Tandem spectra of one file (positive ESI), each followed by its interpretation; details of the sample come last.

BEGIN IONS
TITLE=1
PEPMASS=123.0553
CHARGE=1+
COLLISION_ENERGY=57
53.0388 4 C4H5+ (C2H2N2O lost)
68.0495 1 C4H6N+ (C2HNO lost)
78.0339 3 C5H4N+ (CH3NO lost)
80.0495 44 C5H6N+ (HNCO lost)
96.0444 14 C5H6NO+ (HCN lost)
106.0287 2 C6H4NO+ (NH3 lost)
123.0553 100 precursor
END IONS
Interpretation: [M+H]+ of Nicotinamide (C6H6N2O); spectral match. N=C(O)c1cccnc1. Eluted at 598 s.

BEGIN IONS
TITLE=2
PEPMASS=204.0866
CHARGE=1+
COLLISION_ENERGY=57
60.0446 10 C2H6NO+
81.0336 7 C5H5O+
84.0444 15 C4H6NO+
84.0809 13 C5H10N+
96.0443 37 C5H6NO+
97.0284 9 C5H5O2+
98.0601 19 C5H8NO+
109.0287 7 C6H5O2+ (C2H9NO3 lost)
126.0549 36 C6H8NO2+ (C2H6O3 lost)
138.0550 100 C7H8NO2+ (CH6O3 lost)
144.0655 46 C6H10NO3+ (C2H4O2 lost)
168.0658 20 C8H10NO3+ (2 H2O lost)
186.0762 20 C8H12NO4+ (H2O lost)
204.0868 6 precursor
END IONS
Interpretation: Ion formula C8H14NO5+; adduct and structure open. Eluted at 598 s.

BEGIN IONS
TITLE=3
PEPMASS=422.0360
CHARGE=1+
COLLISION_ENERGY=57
69.0336 5
97.0285 100 C5H5O2+
113.0344 3
218.8178 2
218.8385 4
227.0663 5 C9H11N2O5+ (*CC1OC(n2ccc(=O)[nH]c2=O)C(O)C1O)
274.9716 3 C5H9O9P2+
307.0356 3
405.0097 6 C9H15N2O12P2+ (NH3 lost)
END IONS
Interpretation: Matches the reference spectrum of Uridine 5'-diphosphate. Formula C9H14N2O12P2, ion [M+NH4]+, structure O=c1ccn(C2OC(COP(=O)(O)OP(=O)(O)O)C(O)C2O)c(=O)[nH]1. Eluted at 599 s.

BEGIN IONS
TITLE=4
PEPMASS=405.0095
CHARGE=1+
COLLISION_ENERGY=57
69.0336 5 C4H5O+
70.0289 1
70.0653 2
84.0808 1
96.0078 1
97.0284 100 C5H5O2+
98.9843 2 H4O4P+
113.0344 4 C4H5N2O2+ (*n1ccc(=O)[nH]c1=O)
176.9951 1 C5H6O5P+
227.0666 2
274.9741 1
END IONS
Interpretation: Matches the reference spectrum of Uridine 5'-diphosphate. Formula C9H14N2O12P2, ion [M+H]+, structure O=c1ccn(C2OC(COP(=O)(O)OP(=O)(O)O)C(O)C2O)c(=O)[nH]1. (Nucleosides, nucleotides, and analogues > Pyrimidine nucleotides). Eluted at 599 s.

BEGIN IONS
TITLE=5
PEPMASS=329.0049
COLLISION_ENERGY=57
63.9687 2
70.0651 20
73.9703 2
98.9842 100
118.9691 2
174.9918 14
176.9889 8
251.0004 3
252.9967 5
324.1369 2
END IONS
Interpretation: No annotation. Eluted at 599 s.

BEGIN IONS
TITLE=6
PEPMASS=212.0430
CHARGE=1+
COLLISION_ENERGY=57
53.0389 9
70.0652 11
87.0550 5 C3H7N2O+
90.0550 86 C3H8NO2+
95.0492 24
98.9842 7
105.0452 7
114.0662 72 C4H8N3O+ (H3PO4 lost)
122.9953 25
123.9795 32 CH3NO4P+ (C3H8N2O lost)
141.0005 23
194.0329 9 C4H9N3O4P+ (H2O lost)
195.0164 15 C4H8N2O5P+ (NH3 lost)
212.0433 100 precursor
END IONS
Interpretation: Tentative: Phosphocreatine (C4H10N3O5P, [M+H]+), CN(CC(=O)O)C(=N)NP(=O)(O)O, or a close isomer. Eluted at 600 s.

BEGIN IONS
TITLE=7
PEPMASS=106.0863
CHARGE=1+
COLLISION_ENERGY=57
69.0828 5
70.0652 83 C4H8N+ (2 H2O lost)
88.0758 100 C4H10NO+ (H2O lost)
106.0863 74 precursor
END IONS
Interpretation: Ion C4H12NO2+, likely [M+H]+ of C4H11NO2; structure open. Eluted at 600 s.
Possible structures for C4H11NO2 [M+H]+ (probability): Diethanolamine, OCCNCCO 0.07; 1-[hydroxy(methyl)amino]propan-2-ol, CC(O)CN(C)O 0.06; 1-aminobutane-1,3-diol, CC(O)CC(N)O 0.05; 1-(methylamino)propane-2,2-diol, CNCC(C)(O)O 0.04; Threoninol, CC(O)C(N)CO 0.03; something else 0.75

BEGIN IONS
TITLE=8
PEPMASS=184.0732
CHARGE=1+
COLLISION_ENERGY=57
56.0497 3 C3H6N+
58.0653 3 C3H8N+
59.0732 1
60.0810 10 C3H10N+
70.0652 1
71.0730 14
86.0964 49 C5H12N+ (H3PO4 lost)
98.9842 31 H4O4P+ (C5H11N lost)
104.1071 2
124.9998 35 C2H6O4P+ (C3H9N lost)
184.0733 100 precursor
END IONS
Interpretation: Ion formula C5H15NO4P+; adduct and structure open. Eluted at 601 s.

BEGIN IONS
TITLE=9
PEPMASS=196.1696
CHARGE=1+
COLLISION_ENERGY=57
55.0180 1 C3H3O+
55.0545 6 C4H7+
56.0496 1 C3H6N+
67.0544 6 C5H7+
69.0700 2 C5H9+
70.0651 1 C4H8N+
79.0543 2 C6H7+
81.0699 5 C6H9+
83.0854 1 C6H11+
84.0444 3 C4H6NO+
91.0542 1 C7H7+
93.0699 1 C7H9+
95.0856 4 C7H11+
196.1696 100 precursor
END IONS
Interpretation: Ion C12H22NO+, likely [M+H]+ of C12H21NO; structure open. Eluted at 601 s.
Possible structures for C12H21NO [M+H]+ (probability): 5-[(E)-oct-1-enyl]pyrrolidin-2-one, CCCCCCC=CC1CCC(=O)N1 0.17; something else 0.83

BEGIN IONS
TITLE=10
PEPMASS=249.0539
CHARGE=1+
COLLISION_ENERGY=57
58.9952 43 C2H3S+
70.0652 11 C4H8N+
76.0394 7 C2H6NO2+
84.0809 11 C5H10N+
88.0393 8 C3H6NO2+
100.0215 53 C4H6NS+
116.0163 25 C4H6NOS+
134.0600 7 C8H8NO+
144.0115 7 C5H6NO2S+
146.0271 19 C5H8NO2S+
151.0861 10 C8H11N2O+ (H2O4S lost)
162.0224 11 C5H8NO3S+ (C3H5NO2 lost)
203.0486 100 C7H11N2O3S+ (CH2O2 lost)
249.0540 35 precursor
END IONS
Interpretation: Ion C8H13N2O5S+, likely [M+H]+ of C8H12N2O5S; structure open. Eluted at 601 s.
Possible structures for C8H12N2O5S [M+H]+ (probability): CC1(C(=O)O)NC(C(=O)NCC(=O)O)CS1 (in silico) 0.17; O=C(O)CNC(=O)C1CSCC(C(=O)O)N1 (in silico) 0.03; something else 0.80

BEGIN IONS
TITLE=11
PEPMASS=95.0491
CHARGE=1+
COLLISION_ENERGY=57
51.0233 5 C4H3+ (C2H4O lost)
53.0389 13 C4H5+ (C2H2O lost)
65.0818 3
67.0544 7 C5H7+ (CO lost)
77.0385 4 C6H5+ (H2O lost)
95.0491 100 precursor
END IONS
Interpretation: Ion formula C6H7O+; adduct and structure open. Eluted at 602 s.

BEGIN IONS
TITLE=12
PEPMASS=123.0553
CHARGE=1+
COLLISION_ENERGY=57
53.0388 3 C4H5+ (C2H2N2O lost)
78.0340 3 C5H4N+ (CH3NO lost)
80.0495 39 C5H6N+ (HNCO lost)
96.0444 12 C5H6NO+ (HCN lost)
100.0246 1
104.8983 1
106.0287 2 C6H4NO+ (NH3 lost)
123.0552 100 precursor
END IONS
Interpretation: Putatively Nicotinamide (C6H6N2O, [M+H]+): N=C(O)c1cccnc1. Eluted at 603 s.

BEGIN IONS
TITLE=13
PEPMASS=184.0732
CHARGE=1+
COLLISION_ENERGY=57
56.0497 4 C3H6N+
58.0653 3 C3H8N+
60.0809 12 C3H10N+
71.0730 16
86.0964 61 C5H12N+ (H3PO4 lost)
98.9842 33 H4O4P+ (C5H11N lost)
104.1070 3 C5H14NO+ (HPO3 lost)
124.9998 47 C2H6O4P+ (C3H9N lost)
184.0732 100 precursor
END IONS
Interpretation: Ion formula C5H15NO4P+; adduct and structure open. Eluted at 605 s.

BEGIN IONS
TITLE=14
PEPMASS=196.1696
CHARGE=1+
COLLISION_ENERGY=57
55.0545 5 C4H7+
56.0496 1 C3H6N+
67.0543 5 C5H7+
69.0700 2 C5H9+
70.0651 1 C4H8N+
79.0542 2 C6H7+
81.0699 5 C6H9+
83.0855 1 C6H11+
84.0445 4 C4H6NO+
84.0809 1 C5H10N+
91.0541 1 C7H7+
93.0698 1 C7H9+
95.0856 4 C7H11+
196.1695 100 precursor
END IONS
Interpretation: Ion C12H22NO+, likely [M+H]+ of C12H21NO; structure open. Eluted at 605 s.
Possible structures for C12H21NO [M+H]+ (probability): 5-[(E)-oct-1-enyl]pyrrolidin-2-one, CCCCCCC=CC1CCC(=O)N1 0.16; something else 0.84

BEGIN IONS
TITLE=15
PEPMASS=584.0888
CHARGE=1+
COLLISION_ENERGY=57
55.0180 1
69.0336 6
70.0287 2
70.0651 2
97.0285 100 C5H5O2+
98.9840 2
113.0345 4 C4H5N2O2+
176.9940 2 C5H6O5P+
227.0664 2 C9H11N2O5+
274.9709 7
292.9827 4 C5H11O10P2+
307.0316 4 C9H12N2O8P+
405.0089 29 C9H15N2O12P2+
END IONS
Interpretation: Neutral formula C15H24N2O17P2 ([M+NH4]+); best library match Uridine diphosphate glucose, SMILES C1(OP(=O)(O)OP(=O)(O)OCC2OC(n3ccc(=O)[nH]c3=O)C(O)C2O)OC(CO)C(O)C(O)C1O. A positional isomer or stereoisomer could give the same spectrum. Eluted at 606 s.

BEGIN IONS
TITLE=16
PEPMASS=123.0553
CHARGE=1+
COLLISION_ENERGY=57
53.0389 4 C4H5+ (C2H2N2O lost)
68.0494 1 C4H6N+ (C2HNO lost)
78.0338 2 C5H4N+ (CH3NO lost)
80.0495 45 C5H6N+ (HNCO lost)
82.0140 1
96.0444 14 C5H6NO+ (HCN lost)
100.0243 4
106.0287 1 C6H4NO+ (NH3 lost)
118.0350 1
123.0553 100 precursor
END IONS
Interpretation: Nicotinamide, C6H6N2O, [M+H]+, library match (level 2). SMILES N=C(O)c1cccnc1. Class: Pyridines and derivatives. Eluted at 607 s.

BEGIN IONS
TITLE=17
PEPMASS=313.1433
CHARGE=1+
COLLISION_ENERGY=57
50.0187 2
65.0387 14 C5H5+
70.0651 3
83.9800 2
91.0543 100 C7H7+
149.0236 28 C8H5O3+
END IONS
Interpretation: Ion formula C19H21O4+; adduct and structure open. Likely class: Benzene and substituted derivatives. Eluted at 607 s.

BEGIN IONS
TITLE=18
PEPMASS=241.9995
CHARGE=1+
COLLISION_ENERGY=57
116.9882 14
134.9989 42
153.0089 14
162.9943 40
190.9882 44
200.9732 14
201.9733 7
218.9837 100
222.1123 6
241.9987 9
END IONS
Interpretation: Not annotated. Eluted at 608 s.

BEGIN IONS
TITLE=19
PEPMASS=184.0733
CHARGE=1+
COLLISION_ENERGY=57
56.0497 4 C3H6N+
58.0653 2 C3H8N+
60.0809 12 C3H10N+
70.0653 1
71.0730 14
86.0964 52 C5H12N+ (H3PO4 lost)
98.9842 29 H4O4P+ (C5H11N lost)
104.1069 2 C5H14NO+ (HPO3 lost)
124.9998 42 C2H6O4P+ (C3H9N lost)
184.0732 100 precursor
END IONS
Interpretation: Ion formula C5H15NO4P+; adduct and structure open. Eluted at 609 s.

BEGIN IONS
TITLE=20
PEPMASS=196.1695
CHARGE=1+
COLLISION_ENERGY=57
55.0544 6 C4H7+
56.0497 1 C3H6N+
67.0543 6 C5H7+
69.0700 2 C5H9+
70.0652 1 C4H8N+
79.0543 3 C6H7+
81.0699 5 C6H9+
83.0854 1 C6H11+
84.0444 3 C4H6NO+
84.0807 1 C5H10N+
91.0540 1 C7H7+
93.0698 1 C7H9+
95.0857 4 C7H11+
196.1695 100 precursor
END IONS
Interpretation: Ion C12H22NO+, likely [M+H]+ of C12H21NO; structure open. Eluted at 609 s.
Possible structures for C12H21NO [M+H]+ (probability): 5-[(E)-oct-1-enyl]pyrrolidin-2-one, CCCCCCC=CC1CCC(=O)N1 0.17; something else 0.83

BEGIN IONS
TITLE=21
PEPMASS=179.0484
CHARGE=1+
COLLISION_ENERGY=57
58.9952 41 C2H3S+
59.9341 2
76.0216 100 C2H6NS+
86.9899 3 C3H3OS+ (C2H8N2O2 lost)
116.0165 20 C4H6NOS+ (CH5NO2 lost)
144.0115 8 C5H6NO2S+ (H2O + NH3 lost)
162.0218 17 C5H8NO3S+ (NH3 lost)
179.0474 3 precursor
END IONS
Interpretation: C5H10N2O3S, seen as [M+H]+. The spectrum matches Cys-gly, NC(CS)C(=O)NCC(=O)O (MSI level 2). Eluted at 610 s.

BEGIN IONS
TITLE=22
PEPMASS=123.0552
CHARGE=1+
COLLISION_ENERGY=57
51.0232 1
53.0388 4 C4H5+ (C2H2N2O lost)
78.0339 3 C5H4N+ (CH3NO lost)
79.0420 1
80.0495 45 C5H6N+ (HNCO lost)
96.0444 14 C5H6NO+ (HCN lost)
100.0243 2
106.0286 1 C6H4NO+ (NH3 lost)
118.0348 1
123.0552 100 precursor
END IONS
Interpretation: Level 2: Nicotinamide | C6H6N2O | [M+H]+ | N=C(O)c1cccnc1. Eluted at 611 s.

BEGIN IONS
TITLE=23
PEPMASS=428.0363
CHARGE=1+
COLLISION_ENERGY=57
70.0654 2
97.0281 6 C5H5O2+
98.9839 1 H4O4P+
119.0357 7 C5H3N4+
119.0441 1
136.0617 100 C5H6N5+
137.0458 5 C5H5N4O+
148.0622 1 C6H6N5+
153.9719 1
298.0504 1
348.0695 11
428.0365 14 precursor
END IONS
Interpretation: [M+H]+ of Adenosine 5'-diphosphate (C10H15N5O10P2); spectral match. Nc1ncnc2c1ncn2C1OC(COP(=O)(O)OP(=O)(O)O)C(O)C1O Alternative with the same formula: Adenosine 3',5'-diphosphate (Nc1ncnc2c1ncn2C1OC(COP(=O)(O)O)C(OP(=O)(O)O)C1O). Class: Purine nucleotides. Eluted at 612 s.

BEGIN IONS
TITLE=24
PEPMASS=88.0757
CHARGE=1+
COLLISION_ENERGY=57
60.0809 5 C3H10N+ (CO lost)
70.0652 31 C4H8N+ (H2O lost)
88.0757 100 precursor
END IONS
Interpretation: Ion C4H10NO+, likely [M+H]+ of C4H9NO; structure open. Eluted at 613 s.
Possible structures for C4H9NO [M+H]+ (probability): Isobutyramide, CC(C)C(N)=O 0.10; 2-(1-Aziridinyl)ethanol, OCCN1CC1 0.05; pyrrolidin-3-ol, OC1CCNC1 0.03; something else 0.82

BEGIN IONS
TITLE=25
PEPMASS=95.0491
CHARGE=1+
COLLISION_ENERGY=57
53.0388 12 C4H5+ (C2H2O lost)
55.0180 3 C3H3O+ (C3H4 lost)
67.0544 5 C5H7+ (CO lost)
72.0283 4
77.0385 8 C6H5+ (H2O lost)
88.1167 3
95.0491 100 precursor
END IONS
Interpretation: Ion formula C6H7O+; adduct and structure open. May be an in-source fragment. Eluted at 613 s.

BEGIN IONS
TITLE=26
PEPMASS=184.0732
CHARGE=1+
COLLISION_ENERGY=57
56.0496 4 C3H6N+
58.0653 3 C3H8N+
60.0809 10 C3H10N+
71.0730 15
86.0964 47 C5H12N+ (H3PO4 lost)
98.9841 31 H4O4P+ (C5H11N lost)
104.1068 2 C5H14NO+ (HPO3 lost)
124.9998 32 C2H6O4P+ (C3H9N lost)
184.0732 100 precursor
END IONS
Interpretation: Ion formula C5H15NO4P+; adduct and structure open. Eluted at 613 s.

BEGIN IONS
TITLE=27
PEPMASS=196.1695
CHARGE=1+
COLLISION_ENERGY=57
55.0544 5 C4H7+
56.0496 1 C3H6N+
67.0543 6 C5H7+
69.0699 2 C5H9+
70.0651 1 C4H8N+
79.0542 3 C6H7+
81.0698 5 C6H9+
83.0856 2 C6H11+
84.0444 4 C4H6NO+
84.0808 1 C5H10N+
91.0543 2 C7H7+
93.0697 1 C7H9+
95.0855 5 C7H11+
196.1694 100 precursor
END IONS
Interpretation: Ion C12H22NO+, likely [M+H]+ of C12H21NO; structure open. Eluted at 614 s.
Possible structures for C12H21NO [M+H]+ (probability): 5-[(E)-oct-1-enyl]pyrrolidin-2-one, CCCCCCC=CC1CCC(=O)N1 0.17; something else 0.83

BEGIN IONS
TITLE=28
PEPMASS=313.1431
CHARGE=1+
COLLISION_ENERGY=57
56.9488 2
65.0387 12 C5H5+
66.9232 2
83.9787 3
91.0542 100 C7H7+
110.0712 4
149.0233 34 C8H5O3+
178.1436 3
193.2320 3
282.8609 2
END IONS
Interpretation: Ion formula C19H21O4+; adduct and structure open. Likely class: Benzene and substituted derivatives. Eluted at 614 s.

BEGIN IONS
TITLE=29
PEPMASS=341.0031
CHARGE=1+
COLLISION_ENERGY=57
53.0388 19 C4H5+
67.0180 10 C4H3O+
70.0652 5
77.9460 4
81.0334 30 C5H5O+
98.9841 76 H4O4P+
99.0440 9 C5H7O2+
109.0285 83 C6H5O2+
127.0389 100 C6H7O3+
207.0053 48
225.0157 7
243.0292 4
304.9832 15 C6H11O10P2+ (2 H2O lost)
322.9925 79 C6H13O11P2+ (H2O lost)
END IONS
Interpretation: Ion C6H15O12P2+, likely [M+H]+ of C6H14O12P2; structure open. Likely class: Organooxygen compounds. Eluted at 614 s.
Possible structures for C6H14O12P2 [M+H]+ (probability): 1,6-di-O-phosphono-fructose, O=C(COP(=O)(O)O)C(O)C(O)C(O)COP(=O)(O)O 0.16; Fosfructose, O=P(O)(O)OCC1OC(O)(COP(=O)(O)O)C(O)C1O 0.14; 1D-Myo-inositol 1,3-bisphosphate, O=P(O)(O)OC1C(O)C(O)C(O)C(OP(=O)(O)O)C1O 0.09; Glucose-1,6-diphosphate, O=P(O)(O)OCC1OC(OP(=O)(O)O)C(O)C(O)C1O 0.07; O=P(O)(O)OCC1OC(O)C(OP(=O)(O)O)C(O)C1O (in silico) 0.04; something else 0.50

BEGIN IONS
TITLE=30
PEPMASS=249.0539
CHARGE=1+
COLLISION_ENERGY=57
57.9874 5
58.9952 59 C2H3S+
86.9898 5 C3H3OS+
88.0392 7 C3H6NO2+
100.0215 49 C4H6NS+
106.0650 5 C7H8N+
116.0165 21 C4H6NOS+
144.0112 5 C5H6NO2S+
146.0270 22 C5H8NO2S+
151.0866 10 C8H11N2O+ (H2O4S lost)
161.0959 5
162.0218 6 C5H8NO3S+ (C3H5NO2 lost)
203.0483 100 C7H11N2O3S+ (CH2O2 lost)
249.0541 31 precursor
END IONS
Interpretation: Ion C8H13N2O5S+, likely [M+H]+ of C8H12N2O5S; structure open. Likely class: Carboxylic acids and derivatives. Eluted at 614 s.
Possible structures for C8H12N2O5S [M+H]+ (probability): CC1(C(=O)O)NC(C(=O)NCC(=O)O)CS1 (in silico) 0.17; O=C(O)CNC(=O)C1CSCC(C(=O)O)N1 (in silico) 0.03; something else 0.80

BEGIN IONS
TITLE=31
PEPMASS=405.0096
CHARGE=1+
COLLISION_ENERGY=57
69.0336 5 C4H5O+
70.0289 1
96.0080 1
97.0284 100 C5H5O2+
98.9842 2 H4O4P+
113.0345 4 C4H5N2O2+ (*n1ccc(=O)[nH]c1=O)
176.9947 1 C5H6O5P+
227.0660 2
END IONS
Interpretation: [M+H]+ of Uridine 5'-diphosphate (C9H14N2O12P2); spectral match. O=c1ccn(C2OC(COP(=O)(O)OP(=O)(O)O)C(O)C2O)c(=O)[nH]1. Eluted at 615 s.

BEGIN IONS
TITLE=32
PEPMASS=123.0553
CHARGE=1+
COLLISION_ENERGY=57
53.0388 5 C4H5+ (C2H2N2O lost)
68.0493 1 C4H6N+ (C2HNO lost)
78.0338 3 C5H4N+ (CH3NO lost)
79.0421 1
80.0495 47 C5H6N+ (HNCO lost)
96.0444 16 C5H6NO+ (HCN lost)
106.0286 2 C6H4NO+ (NH3 lost)
123.0553 100 precursor
END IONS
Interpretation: C6H6N2O, seen as [M+H]+. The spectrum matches Nicotinamide, N=C(O)c1cccnc1 (MSI level 2). Eluted at 616 s.

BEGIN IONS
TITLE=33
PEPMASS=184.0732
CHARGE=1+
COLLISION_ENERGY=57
56.0498 4 C3H6N+
58.0652 2
60.0810 13 C3H10N+
71.0730 14
86.0964 56 C5H12N+ (H3PO4 lost)
98.9842 26 H4O4P+ (C5H11N lost)
104.1068 2 C5H14NO+ (HPO3 lost)
124.9998 43 C2H6O4P+ (C3H9N lost)
184.0732 100 precursor
END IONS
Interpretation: Ion formula C5H15NO4P+; adduct and structure open. Eluted at 618 s.

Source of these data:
Species: Homo sapiens
MS platform: Thermo Q Exactive HF hybrid Orbitrap
Treatment: mock infection (DMEM only)
Time: 4 days
Material: A549 cells
Strain: A549
This injection: genotype: Human
Dataset: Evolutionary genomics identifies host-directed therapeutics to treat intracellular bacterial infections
